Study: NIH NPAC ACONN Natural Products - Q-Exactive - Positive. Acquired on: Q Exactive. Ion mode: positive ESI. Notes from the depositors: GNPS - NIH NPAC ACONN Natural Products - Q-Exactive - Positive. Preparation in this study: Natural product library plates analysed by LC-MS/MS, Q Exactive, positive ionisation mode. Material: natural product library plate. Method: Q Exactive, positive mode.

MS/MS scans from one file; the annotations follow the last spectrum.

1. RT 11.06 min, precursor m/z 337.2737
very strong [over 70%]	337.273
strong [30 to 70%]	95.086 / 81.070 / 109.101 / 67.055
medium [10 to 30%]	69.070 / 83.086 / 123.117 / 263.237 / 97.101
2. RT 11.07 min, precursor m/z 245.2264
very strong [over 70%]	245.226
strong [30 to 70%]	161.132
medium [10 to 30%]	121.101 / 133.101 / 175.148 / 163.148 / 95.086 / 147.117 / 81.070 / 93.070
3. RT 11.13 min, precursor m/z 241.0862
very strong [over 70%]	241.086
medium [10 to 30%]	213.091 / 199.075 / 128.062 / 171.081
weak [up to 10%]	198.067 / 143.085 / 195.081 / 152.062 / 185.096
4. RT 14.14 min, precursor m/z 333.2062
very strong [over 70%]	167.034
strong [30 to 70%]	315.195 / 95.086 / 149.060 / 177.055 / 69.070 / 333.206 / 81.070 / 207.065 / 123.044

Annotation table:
1 (337.2737): Composition C21H37O3+; not identified further.
Assigned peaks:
337.273 precursor
263.237 C18H31O+ (C3H6O2 lost)
123.117 C9H15+
109.101 C8H13+
97.101 C7H13+
95.086 C7H11+
83.086 C6H11+
81.070 C6H9+
69.070 C5H9+
67.055 C5H7+
2 (245.2264): Composition C18H29+; not identified further.
Assigned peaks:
245.226 precursor
175.148 C13H19+ (C5H10 lost)
163.148 C12H19+ (C6H10 lost)
161.132 C12H17+ (C6H12 lost)
147.117 C11H15+ (C7H14 lost)
133.101 C10H13+
121.101 C9H13+
95.086 C7H11+
93.070 C7H9+
81.070 C6H9+
3 (241.0862): Composition C15H13O3+; not identified further.
Assigned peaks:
241.086 precursor
213.091 C14H13O2+ (CO lost)
199.075 C13H11O2+ (C2H2O lost)
198.067 C13H10O2+•
195.081 C14H11O+ (CH2O2 lost)
185.096 C13H13O+ (C2O2 lost)
171.081 C12H11O+ (C3H2O2 lost)
152.062 C12H8+•
143.085 C11H11+ (C4H2O3 lost)
128.062 C10H8+•
4 (333.2062): Composition C20H29O4+; not identified further. Class: Benzene and substituted derivatives.
Assigned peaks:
333.206 precursor
315.195 C20H27O3+ (H2O lost)
207.065 C11H11O4+
177.055 C10H9O3+
167.034 C8H7O4+
149.060 C9H9O2+
123.044 C7H7O2+
95.086 C7H11+
81.070 C6H9+
69.070 C5H9+
